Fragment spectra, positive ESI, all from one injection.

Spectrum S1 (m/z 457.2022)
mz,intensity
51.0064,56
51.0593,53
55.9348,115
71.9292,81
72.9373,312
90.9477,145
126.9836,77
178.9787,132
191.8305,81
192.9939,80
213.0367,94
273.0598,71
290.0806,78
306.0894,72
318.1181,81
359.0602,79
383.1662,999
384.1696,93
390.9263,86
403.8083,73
Unknown. Retention 439 s.

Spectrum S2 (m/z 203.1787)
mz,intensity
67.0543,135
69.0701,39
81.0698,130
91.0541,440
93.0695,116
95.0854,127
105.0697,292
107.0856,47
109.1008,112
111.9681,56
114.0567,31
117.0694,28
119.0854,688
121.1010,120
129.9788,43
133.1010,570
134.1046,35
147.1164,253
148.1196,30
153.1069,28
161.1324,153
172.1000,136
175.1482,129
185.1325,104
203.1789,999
Main product ions: 133.1010 C10H13+, 119.0854 C9H11+, 105.0697 C8H9+, 91.0541 C7H7+. Ion formula C15H23+; adduct and structure open. Retention 442 s.

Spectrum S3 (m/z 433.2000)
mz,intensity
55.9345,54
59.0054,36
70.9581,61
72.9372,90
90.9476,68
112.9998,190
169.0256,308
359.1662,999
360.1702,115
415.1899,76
Unassigned. Retention 444 s.

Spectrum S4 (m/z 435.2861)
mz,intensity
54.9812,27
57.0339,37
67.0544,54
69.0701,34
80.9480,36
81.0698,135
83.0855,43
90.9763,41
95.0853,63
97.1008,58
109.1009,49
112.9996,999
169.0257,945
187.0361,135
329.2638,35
Assigned ions: 169.0257 C4H10O5P+, 112.9996 CH6O4P+. C22H44O6P+; most likely C22H43O6P as [M+H]+. No structure assigned. Retention 455 s.
Structure candidates for C22H43O6P [M+H]+, most likely first: CCCCCCCCC=CCCCCCCC=COCC(O)COP(=O)(O)OC (in silico), p=0.15; something else, p=0.85

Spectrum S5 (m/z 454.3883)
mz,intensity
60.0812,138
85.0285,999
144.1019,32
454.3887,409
Main product ions: 85.0285 C4H5O2+, 60.0812 C3H10N+. Ion formula C27H52NO4+; adduct and structure open. Class: Fatty Acyls. Retention 458 s.

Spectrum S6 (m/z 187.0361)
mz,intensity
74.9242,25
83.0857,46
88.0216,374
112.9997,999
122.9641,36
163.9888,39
Ion formula C4H12O6P+; adduct and structure open. This ion alone may not settle the call. Retention 459 s.

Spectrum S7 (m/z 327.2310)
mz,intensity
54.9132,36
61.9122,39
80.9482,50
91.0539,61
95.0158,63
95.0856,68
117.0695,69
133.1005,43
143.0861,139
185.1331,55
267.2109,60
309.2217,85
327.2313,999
Fragment formulas: 309.2217 C22H29O+, 143.0861 C11H11+. Ion formula C22H31O2+; adduct and structure open. Retention 462 s.

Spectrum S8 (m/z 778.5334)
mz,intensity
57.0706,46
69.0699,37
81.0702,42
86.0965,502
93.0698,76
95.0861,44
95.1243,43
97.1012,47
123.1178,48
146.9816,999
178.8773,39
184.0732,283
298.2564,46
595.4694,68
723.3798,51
Assigned ions: 146.9816 C2H5NaO4P+, 86.0965 C5H12N+. C42H78NNaO8P+; most likely C42H78NO8P as [M+Na]+. No structure assigned. Class: Glycerophospholipids. Retention 464 s.

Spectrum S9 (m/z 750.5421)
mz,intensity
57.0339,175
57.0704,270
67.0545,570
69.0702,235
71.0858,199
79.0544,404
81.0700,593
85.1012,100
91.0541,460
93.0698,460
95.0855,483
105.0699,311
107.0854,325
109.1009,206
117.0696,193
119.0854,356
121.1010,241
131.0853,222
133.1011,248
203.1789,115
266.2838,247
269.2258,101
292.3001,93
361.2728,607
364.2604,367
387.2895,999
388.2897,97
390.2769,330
Fragment formulas: 387.2895 C25H39O3+, 361.2728 C23H37O3+. Tentative: PE O-38:6 (C43H76NO7P, [M+H]+). Retention 466 s.

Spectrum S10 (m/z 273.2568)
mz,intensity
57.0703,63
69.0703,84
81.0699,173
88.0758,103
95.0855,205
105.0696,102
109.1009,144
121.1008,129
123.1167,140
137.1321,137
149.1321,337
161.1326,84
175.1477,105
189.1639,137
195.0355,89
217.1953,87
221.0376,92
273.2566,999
Main product ions: 149.1321 C11H17+, 95.0855 C7H11+, 81.0699 C6H9+. Ion formula C20H33+; adduct and structure open. Retention 484 s.

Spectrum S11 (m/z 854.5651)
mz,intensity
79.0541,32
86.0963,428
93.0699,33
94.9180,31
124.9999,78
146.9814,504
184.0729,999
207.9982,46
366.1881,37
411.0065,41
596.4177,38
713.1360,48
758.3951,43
Lipid PC 42:10 (C50H80NO8P, [M+H]+); chains and positions are not fixed. Retention 493 s.

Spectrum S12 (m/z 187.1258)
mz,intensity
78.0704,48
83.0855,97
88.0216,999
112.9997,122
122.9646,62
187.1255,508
Fragment formulas: 88.0216 C3H6NS+, 83.0855 C6H11+. C9H19N2S+; most likely C9H18N2S as [M+H]+. No structure assigned. Retention 493 s.
Structure candidates for C9H18N2S [M+H]+, most likely first: N,4-diethyl-4-methyl-1,3-thiazinan-2-imine, CCN=C1NC(C)(CC)CCS1, p=0.04; 3-butyl-2,3,6,7-tetrahydro-1,4-thiazepin-5-amine, CCCCC1CSCCC(N)=N1, p=0.04; CSCC(N)=NC1CCCCC1 (in silico), p=0.03; something else, p=0.89

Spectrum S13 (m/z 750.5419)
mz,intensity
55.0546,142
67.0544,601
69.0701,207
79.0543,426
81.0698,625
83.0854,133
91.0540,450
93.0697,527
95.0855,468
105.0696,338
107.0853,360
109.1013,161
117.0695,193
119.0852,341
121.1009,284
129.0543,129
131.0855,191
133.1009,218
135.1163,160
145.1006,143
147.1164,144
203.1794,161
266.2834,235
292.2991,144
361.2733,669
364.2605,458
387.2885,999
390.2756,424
Assigned ions: 387.2885 C25H39O3+, 361.2733 C23H37O3+, 81.0698 C6H9+, 67.0544 C5H7+. C43H76NO7P, [M+H]+: PE O-38:6 or an isomer (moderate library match). Retention 496 s.

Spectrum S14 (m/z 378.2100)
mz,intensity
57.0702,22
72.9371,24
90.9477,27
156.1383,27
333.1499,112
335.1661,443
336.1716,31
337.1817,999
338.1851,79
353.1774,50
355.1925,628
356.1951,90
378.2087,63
Unassigned. Retention 501 s.

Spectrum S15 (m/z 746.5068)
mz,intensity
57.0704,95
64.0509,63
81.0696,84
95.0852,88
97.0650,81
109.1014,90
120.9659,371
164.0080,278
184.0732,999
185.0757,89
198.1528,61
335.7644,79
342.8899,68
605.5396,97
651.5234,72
Fragments: 184.0732 C5H15NO4P+, 57.0704 C4H9+. Precursor ion composition C43H73NO7P+; no structure assigned. Retention 503 s.

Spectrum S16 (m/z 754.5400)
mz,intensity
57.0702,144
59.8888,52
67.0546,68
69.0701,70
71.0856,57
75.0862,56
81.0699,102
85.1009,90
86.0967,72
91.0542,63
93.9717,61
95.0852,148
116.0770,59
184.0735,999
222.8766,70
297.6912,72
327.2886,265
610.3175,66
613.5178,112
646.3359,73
Fragments: 327.2886 C20H39O3+, 184.0735 C5H15NO4P+, 95.0852 C7H11+. Level 4: C42H77NO8P+. Retention 504 s.

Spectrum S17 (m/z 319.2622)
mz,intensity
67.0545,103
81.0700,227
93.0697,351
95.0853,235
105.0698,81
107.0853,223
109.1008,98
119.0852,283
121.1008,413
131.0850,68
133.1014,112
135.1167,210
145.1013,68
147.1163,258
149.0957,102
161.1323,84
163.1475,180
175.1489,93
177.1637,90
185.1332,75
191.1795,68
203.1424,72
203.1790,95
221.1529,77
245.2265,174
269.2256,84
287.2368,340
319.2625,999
Fragment formulas: 287.2368 C20H31O+, 121.1008 C9H13+, 119.0852 C9H11+, 93.0697 C7H9+. Ion formula C21H35O2+; adduct and structure open. Retention 525 s.

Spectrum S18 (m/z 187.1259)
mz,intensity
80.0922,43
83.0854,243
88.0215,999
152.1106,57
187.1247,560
Peaks explained: 88.0215 C3H6NS+, 83.0854 C6H11+. C9H19N2S+; most likely C9H18N2S as [M+H]+. No structure assigned. Retention 529 s.
Structure candidates for C9H18N2S [M+H]+, most likely first: 3-cyclohexyl-1,1-dimethylthiourea, CN(C)C(=S)NC1CCCCC1, p=0.23; N,4-diethyl-4-methyl-1,3-thiazinan-2-imine, CCN=C1NC(C)(CC)CCS1, p=0.04; something else, p=0.73

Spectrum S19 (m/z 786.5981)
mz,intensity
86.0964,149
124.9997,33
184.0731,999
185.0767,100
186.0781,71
Main product ions: 184.0731 C5H15NO4P+, 86.0964 C5H12N+. [M+H]+ of PC 36:2, C44H84NO8P (rule-based lipid annotation). Retention 537 s.

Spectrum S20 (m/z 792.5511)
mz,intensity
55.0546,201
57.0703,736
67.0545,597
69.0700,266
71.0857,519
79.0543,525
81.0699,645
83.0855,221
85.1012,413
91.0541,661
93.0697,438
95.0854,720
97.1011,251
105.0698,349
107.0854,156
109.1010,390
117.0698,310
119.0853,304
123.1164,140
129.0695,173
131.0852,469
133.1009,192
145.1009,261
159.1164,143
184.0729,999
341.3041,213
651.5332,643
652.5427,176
Assigned ions: 184.0729 C5H15NO4P+, 57.0703 C4H9+. Ion formula C45H79NO8P+; adduct and structure open. Retention 539 s.

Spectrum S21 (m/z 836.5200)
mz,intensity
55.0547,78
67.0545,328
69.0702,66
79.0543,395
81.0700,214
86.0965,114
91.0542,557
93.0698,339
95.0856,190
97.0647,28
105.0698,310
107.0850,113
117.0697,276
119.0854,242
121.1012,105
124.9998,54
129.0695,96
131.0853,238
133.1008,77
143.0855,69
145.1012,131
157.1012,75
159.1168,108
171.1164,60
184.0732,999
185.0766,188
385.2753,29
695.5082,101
Fragments: 184.0732 C5H15NO4P+, 91.0542 C7H7+. Ion formula C49H75NO8P+; adduct and structure open. Retention 551 s.

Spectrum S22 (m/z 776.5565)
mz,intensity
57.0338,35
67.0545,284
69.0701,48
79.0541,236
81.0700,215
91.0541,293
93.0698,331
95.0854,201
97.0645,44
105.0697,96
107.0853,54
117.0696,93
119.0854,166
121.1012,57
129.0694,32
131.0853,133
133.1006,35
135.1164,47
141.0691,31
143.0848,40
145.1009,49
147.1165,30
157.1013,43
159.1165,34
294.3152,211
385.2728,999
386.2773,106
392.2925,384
Fragments: 392.2925 C20H43NO4P+, 385.2728 C25H37O3+, 93.0698 C7H9+. Ion formula C45H79NO7P+; adduct and structure open. Class: Glycerophospholipids. Retention 561 s.

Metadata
Organism or sample type: Mus musculus
Acquired on: Q Exactive
Preparation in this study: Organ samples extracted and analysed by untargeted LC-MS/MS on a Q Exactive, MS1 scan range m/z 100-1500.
Sex: female
Material: brain
Study: ABX 3D Mouse Plates 22-28
